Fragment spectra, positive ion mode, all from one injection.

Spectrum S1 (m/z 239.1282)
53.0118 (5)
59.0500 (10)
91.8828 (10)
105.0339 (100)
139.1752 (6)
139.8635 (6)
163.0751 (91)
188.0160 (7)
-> C13H19O4+; most likely C13H18O4 as [M+H]+. No structure assigned. RT = 39.5 min.
Possible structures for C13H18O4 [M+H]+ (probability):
  30% 1-(2-hydroxypropoxy)propan-2-yl benzoate, CC(O)COCC(C)OC(=O)c1ccccc1
  12% 3-(3-hydroxypropoxy)propyl benzoate, O=C(OCCCOCCCO)c1ccccc1
  6% 2-(2-hydroxypropoxy)propyl benzoate, CC(O)COC(C)COC(=O)c1ccccc1
  6% 1-(1-hydroxypropan-2-yloxy)propan-2-yl benzoate, CC(CO)OCC(C)OC(=O)c1ccccc1
  3% 2-(1-hydroxypropan-2-yloxy)propyl benzoate, CC(CO)OC(C)COC(=O)c1ccccc1
  43% something else
Peak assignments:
  59.0500: C3H7O+
  105.0339: C7H5O+
  163.0751: C10H11O2+ (loss of C3H8O2)

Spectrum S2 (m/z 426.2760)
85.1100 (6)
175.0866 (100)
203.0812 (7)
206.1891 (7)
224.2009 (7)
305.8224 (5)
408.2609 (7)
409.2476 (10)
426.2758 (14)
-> Composition C25H36N3O3+; not identified further. RT = 40.3 min.
Peak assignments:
  175.0866: C10H11N2O+
  203.0812: C11H11N2O2+
  224.2009: C14H26NO+
  409.2476: C25H33N2O3+ (loss of NH3)
  426.2758: C25H36N3O3+ precursor

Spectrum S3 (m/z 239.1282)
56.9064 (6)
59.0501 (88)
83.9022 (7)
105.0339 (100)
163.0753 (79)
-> C13H19O4+; most likely C13H18O4 as [M+H]+. No structure assigned. Class: Benzene and substituted derivatives. RT = 41.0 min.
Peak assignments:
  59.0501: C3H7O+
  105.0339: C7H5O+
  163.0753: C10H11O2+ (loss of C3H8O2)

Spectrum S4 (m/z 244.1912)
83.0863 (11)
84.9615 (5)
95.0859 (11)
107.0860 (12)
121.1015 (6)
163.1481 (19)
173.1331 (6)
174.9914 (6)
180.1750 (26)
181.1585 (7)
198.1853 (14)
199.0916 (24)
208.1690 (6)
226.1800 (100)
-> C13H26NO3+; most likely C13H25NO3 as [M+H]+. No structure assigned. RT = 44.8 min.
Possible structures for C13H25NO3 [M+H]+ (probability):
  21% 13-amino-13-oxotridecanoic acid, NC(=O)CCCCCCCCCCCC(=O)O (in silico)
  79% something else
Peak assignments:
  83.0863: C6H11+
  95.0859: C7H11+
  107.0860: C8H11+
  121.1015: C9H13+
  163.1481: C12H19+ (loss of CH7NO3)
  173.1331: C13H17+ (loss of H9NO3)
  180.1750: C12H22N+ (loss of CH2O2 + H2O)
  181.1585: C12H21O+ (loss of CH5NO2)
  198.1853: C12H24NO+ (loss of CH2O2)
  208.1690: C13H22NO+ (loss of 2 H2O)
  226.1800: C13H24NO2+ (loss of H2O)

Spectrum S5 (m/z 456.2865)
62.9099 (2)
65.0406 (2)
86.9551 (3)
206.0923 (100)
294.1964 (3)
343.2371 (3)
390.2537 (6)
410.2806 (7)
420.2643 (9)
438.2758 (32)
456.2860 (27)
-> Best formula C26H37N3O4 as [M+H]+; not identified further. RT = 44.8 min.
Peak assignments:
  206.0923: C10H12N3O2+
  390.2537: C25H32N3O+ (loss of CH6O3)
  410.2806: C25H36N3O2+ (loss of CH2O2)
  420.2643: C26H34N3O2+ (loss of 2 H2O)
  438.2758: C26H36N3O3+ (loss of H2O)
  456.2860: C26H38N3O4+ precursor

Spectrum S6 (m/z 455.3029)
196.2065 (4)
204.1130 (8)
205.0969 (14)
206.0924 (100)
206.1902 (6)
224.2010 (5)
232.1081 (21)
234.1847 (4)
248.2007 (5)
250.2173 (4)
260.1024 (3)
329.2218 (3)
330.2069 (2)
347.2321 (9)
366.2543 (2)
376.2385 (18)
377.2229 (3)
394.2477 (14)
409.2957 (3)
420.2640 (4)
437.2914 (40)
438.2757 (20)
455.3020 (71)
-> Composition C26H39N4O3+; not identified further. RT = 45.2 min.
Peak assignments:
  196.2065: C13H26N+
  204.1130: C11H14N3O+
  205.0969: C11H13N2O2+
  206.0924: C10H12N3O2+
  206.1902: C14H24N+
  224.2010: C14H26NO+
  232.1081: C12H14N3O2+
  248.2007: C16H26NO+
  347.2321: C20H31N2O3+
  376.2385: C24H30N3O+ (loss of C2H9NO2)
  394.2477: C24H32N3O2+ (loss of C2H7NO)
  437.2914: C26H37N4O2+ (loss of H2O)
  438.2757: C26H36N3O3+ (loss of NH3)
  455.3020: C26H39N4O3+ precursor

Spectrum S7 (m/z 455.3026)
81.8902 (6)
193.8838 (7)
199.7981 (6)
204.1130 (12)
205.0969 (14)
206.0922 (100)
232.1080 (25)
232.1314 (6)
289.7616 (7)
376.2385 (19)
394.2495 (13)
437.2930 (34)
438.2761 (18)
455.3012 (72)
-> Composition C26H39N4O3+; not identified further. RT = 46.0 min.
Peak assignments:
  204.1130: C11H14N3O+
  205.0969: C11H13N2O2+
  206.0922: C10H12N3O2+
  232.1080: C12H14N3O2+
  376.2385: C24H30N3O+ (loss of C2H9NO2)
  394.2495: C24H32N3O2+ (loss of C2H7NO)
  437.2930: C26H37N4O2+ (loss of H2O)
  438.2761: C26H36N3O3+ (loss of NH3)
  455.3012: C26H39N4O3+ precursor

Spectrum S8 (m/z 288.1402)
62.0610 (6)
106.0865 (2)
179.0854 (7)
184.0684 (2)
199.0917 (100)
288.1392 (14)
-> Composition C17H19FNO2+; not identified further. RT = 50.5 min.
Peak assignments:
  62.0610: C2H8NO+
  179.0854: C14H11+
  199.0917: C14H12F+ (loss of C3H7NO2)
  288.1392: C17H19FNO2+ precursor

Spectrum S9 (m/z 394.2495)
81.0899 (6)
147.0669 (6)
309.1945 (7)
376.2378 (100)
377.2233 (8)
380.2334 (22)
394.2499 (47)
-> Best formula C24H31N3O2 as [M+H]+; not identified further. RT = 52.5 min.
Peak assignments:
  376.2378: C24H30N3O+ (loss of H2O)
  377.2233: C24H29N2O2+ (loss of NH3)
  380.2334: C23H30N3O2+ (loss of CH2)
  394.2499: C24H32N3O2+ precursor

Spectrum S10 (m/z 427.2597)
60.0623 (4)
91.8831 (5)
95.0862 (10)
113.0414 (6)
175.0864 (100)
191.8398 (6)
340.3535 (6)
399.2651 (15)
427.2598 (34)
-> Composition C25H35N2O4+; not identified further. RT = 52.9 min.
Peak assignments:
  95.0862: C7H11+
  175.0864: C10H11N2O+
  399.2651: C24H35N2O3+ (loss of CO)
  427.2598: C25H35N2O4+ precursor

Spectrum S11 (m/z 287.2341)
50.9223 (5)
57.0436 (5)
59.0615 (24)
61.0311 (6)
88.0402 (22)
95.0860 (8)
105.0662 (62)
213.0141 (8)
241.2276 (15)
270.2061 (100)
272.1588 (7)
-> C15H31N2O3+; most likely C15H30N2O3 as [M+H]+. No structure assigned. RT = 53.6 min.
Possible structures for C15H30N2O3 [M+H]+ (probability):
  16% CCCCCCCCCCCC(=O)NCC(N)C(=O)O (in silico)
  5% CCCCCCCCCCCC(=O)NC(CN)C(=O)O (in silico)
  79% something else
Peak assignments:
  59.0615: C2H7N2+
  88.0402: C3H6NO2+
  95.0860: C7H11+
  105.0662: C3H9N2O2+
  241.2276: C14H29N2O+ (loss of CH2O2)
  270.2061: C15H28NO3+ (loss of NH3)

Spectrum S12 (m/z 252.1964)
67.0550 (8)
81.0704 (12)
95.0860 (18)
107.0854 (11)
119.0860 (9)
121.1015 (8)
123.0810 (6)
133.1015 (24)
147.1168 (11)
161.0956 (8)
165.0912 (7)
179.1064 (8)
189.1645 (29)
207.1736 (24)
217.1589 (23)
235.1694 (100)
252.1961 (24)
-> Composition C15H26NO2+; not identified further. RT = 54.0 min.
Peak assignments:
  67.0550: C5H7+
  81.0704: C6H9+
  95.0860: C7H11+
  107.0854: C8H11+
  119.0860: C9H11+
  121.1015: C9H13+
  123.0810: C8H11O+
  133.1015: C10H13+
  147.1168: C11H15+
  165.0912: C10H13O2+ (loss of C5H13N)
  179.1064: C11H15O2+ (loss of C4H11N)
  189.1645: C14H21+ (loss of CH5NO2)
  217.1589: C15H21O+ (loss of H2O + NH3)
  235.1694: C15H23O2+ (loss of NH3)
  252.1961: C15H26NO2+ precursor

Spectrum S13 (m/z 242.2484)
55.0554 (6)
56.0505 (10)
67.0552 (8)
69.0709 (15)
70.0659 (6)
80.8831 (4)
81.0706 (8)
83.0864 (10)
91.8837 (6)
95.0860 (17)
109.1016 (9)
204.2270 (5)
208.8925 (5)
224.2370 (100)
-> C15H32NO+; most likely C15H31NO as [M+H]+. No structure assigned. RT = 55.3 min.
Possible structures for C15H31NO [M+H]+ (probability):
  13% CCCCCCCCCCC=CCC(O)CN (in silico)
  87% something else
Peak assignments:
  56.0505: C3H6N+
  67.0552: C5H7+
  69.0709: C5H9+
  70.0659: C4H8N+
  81.0706: C6H9+
  83.0864: C6H11+
  95.0860: C7H11+
  109.1016: C8H13+
  224.2370: C15H30N+ (loss of H2O)

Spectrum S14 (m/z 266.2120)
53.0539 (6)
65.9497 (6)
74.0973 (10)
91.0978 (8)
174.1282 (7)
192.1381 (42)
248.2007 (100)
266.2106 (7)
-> C16H28NO2+; most likely C16H27NO2 as [M+H]+. No structure assigned. RT = 56.2 min.
Peak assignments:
  74.0973: C4H12N+
  192.1381: C12H18NO+ (loss of C4H10O)
  248.2007: C16H26NO+ (loss of H2O)
  266.2106: C16H28NO2+ precursor

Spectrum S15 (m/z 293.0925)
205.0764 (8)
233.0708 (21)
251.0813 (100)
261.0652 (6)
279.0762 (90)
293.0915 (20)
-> C17H13N2O3+; most likely C17H12N2O3 as [M+H]+. No structure assigned. RT = 57.8 min.
Possible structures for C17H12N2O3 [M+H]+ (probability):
  38% methyl 1-(furan-3-yl)-9H-pyrido[3,4-b]indole-3-carboxylate, COC(=O)c1cc2c([nH]c3ccccc32)c(-c2ccoc2)n1
  21% methyl 1-(furan-2-yl)-9H-pyrido[3,4-b]indole-3-carboxylate, COC(=O)c1cc2c([nH]c3ccccc32)c(-c2ccco2)n1
  41% something else
Peak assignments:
  205.0764: C14H9N2+ (loss of C3H4O3)
  233.0708: C15H9N2O+ (loss of C2H4O2)
  251.0813: C15H11N2O2+ (loss of C2H2O)
  261.0652: C16H9N2O2+ (loss of CH4O)
  279.0762: C16H11N2O3+ (loss of CH2)
  293.0915: C17H13N2O3+ precursor

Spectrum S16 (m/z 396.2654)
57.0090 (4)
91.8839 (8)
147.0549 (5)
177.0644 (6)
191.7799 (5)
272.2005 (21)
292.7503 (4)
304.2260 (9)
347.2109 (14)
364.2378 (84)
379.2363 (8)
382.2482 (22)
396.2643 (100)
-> Best formula C24H33N3O2 as [M+H]+; not identified further. RT = 60.0 min.
Peak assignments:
  147.0549: C8H7N2O+
  272.2005: C18H26NO+
  347.2109: C23H27N2O+ (loss of CH7NO)
  364.2378: C23H30N3O+ (loss of CH4O)
  382.2482: C23H32N3O2+ (loss of CH2)
  396.2643: C24H34N3O2+ precursor

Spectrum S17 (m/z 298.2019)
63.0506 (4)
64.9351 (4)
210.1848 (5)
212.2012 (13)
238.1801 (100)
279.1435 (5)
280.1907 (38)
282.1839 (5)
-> C16H28NO4+; most likely C16H27NO4 as [M+H]+. No structure assigned. RT = 61.5 min.
Peak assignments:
  210.1848: C13H24NO+ (loss of C3H4O3)
  212.2012: C13H26NO+ (loss of C3H2O3)
  238.1801: C14H24NO2+ (loss of C2H4O2)
  280.1907: C16H26NO3+ (loss of H2O)

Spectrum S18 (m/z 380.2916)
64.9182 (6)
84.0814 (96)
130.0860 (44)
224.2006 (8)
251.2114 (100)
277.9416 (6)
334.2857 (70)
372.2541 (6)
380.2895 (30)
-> C21H38N3O3+; most likely C21H37N3O3 as [M+H]+. No structure assigned. Class: Carboxylic acids and derivatives. RT = 61.6 min.
Possible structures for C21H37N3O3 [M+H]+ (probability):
  15% NC(CCCCNC(=O)CCCCCCCCCCn1cccc1)C(=O)O (in silico)
  4% CC1(C)NC2CCC(C2)C(=O)C2(NCCCCC(N)C(=O)O)CCCC1C2
  4% His-C15:0, CCCCCCCCCCCCCCC(=O)NC(Cc1ncc[nH]1)C(=O)O
  3% NCCCCC(NC(=O)CCCCCCCCCCn1cccc1)C(=O)O (in silico)
  74% something else
Peak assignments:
  84.0814: C5H10N+
  130.0860: C6H12NO2+
  224.2006: C14H26NO+
  251.2114: C15H27N2O+
  334.2857: C20H36N3O+ (loss of CH2O2)
  380.2895: C21H38N3O3+ precursor

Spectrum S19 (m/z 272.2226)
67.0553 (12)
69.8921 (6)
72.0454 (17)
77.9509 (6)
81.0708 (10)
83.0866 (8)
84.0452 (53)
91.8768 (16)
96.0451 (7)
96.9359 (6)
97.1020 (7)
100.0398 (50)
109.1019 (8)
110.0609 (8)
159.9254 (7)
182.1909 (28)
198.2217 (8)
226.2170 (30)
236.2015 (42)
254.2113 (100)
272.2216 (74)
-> C15H30NO3+; most likely C15H29NO3 as [M+H]+. No structure assigned. RT = 61.7 min.
Peak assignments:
  67.0553: C5H7+
  72.0454: C3H6NO+
  81.0708: C6H9+
  83.0866: C6H11+
  84.0452: C4H6NO+
  96.0451: C5H6NO+
  97.1020: C7H13+
  100.0398: C4H6NO2+
  109.1019: C8H13+
  110.0609: C6H8NO+
  182.1909: C12H24N+ (loss of C3H6O3)
  198.2217: C13H28N+ (loss of C2H2O3)
  226.2170: C14H28NO+ (loss of CH2O2)
  236.2015: C15H26NO+ (loss of 2 H2O)
  254.2113: C15H28NO2+ (loss of H2O)
  272.2216: C15H30NO3+ precursor

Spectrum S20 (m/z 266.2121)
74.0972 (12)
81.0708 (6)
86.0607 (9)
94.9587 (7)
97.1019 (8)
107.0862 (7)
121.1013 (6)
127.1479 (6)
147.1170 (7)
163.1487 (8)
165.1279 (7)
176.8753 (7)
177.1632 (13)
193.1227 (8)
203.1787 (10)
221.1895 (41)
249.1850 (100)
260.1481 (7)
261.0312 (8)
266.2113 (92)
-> Best ion formula, uncertain: C16H28NO2+. RT = 62.1 min.
Peak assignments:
  74.0972: C4H12N+
  81.0708: C6H9+
  86.0607: C4H8NO+
  97.1019: C7H13+
  107.0862: C8H11+
  121.1013: C9H13+
  127.1479: C9H19+
  147.1170: C11H15+
  163.1487: C12H19+
  165.1279: C11H17O+
  177.1632: C13H21+ (loss of C3H7NO2)
  193.1227: C12H17O2+ (loss of C4H11N)
  221.1895: C15H25O+ (loss of CH3NO)
  249.1850: C16H25O2+ (loss of NH3)
  266.2113: C16H28NO2+ precursor

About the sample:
Sample origin: Streptomyces coelicolor
Instrument: Diones UltiMate 3000
Study design: UPLC-MS/MS of crude extracts from Streptomyces coelicolor strains, apparently including mutants named actAB, soxR and 511, 145.
Preparation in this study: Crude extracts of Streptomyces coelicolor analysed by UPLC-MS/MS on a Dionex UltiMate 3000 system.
Study: Streptomyces data August 2019
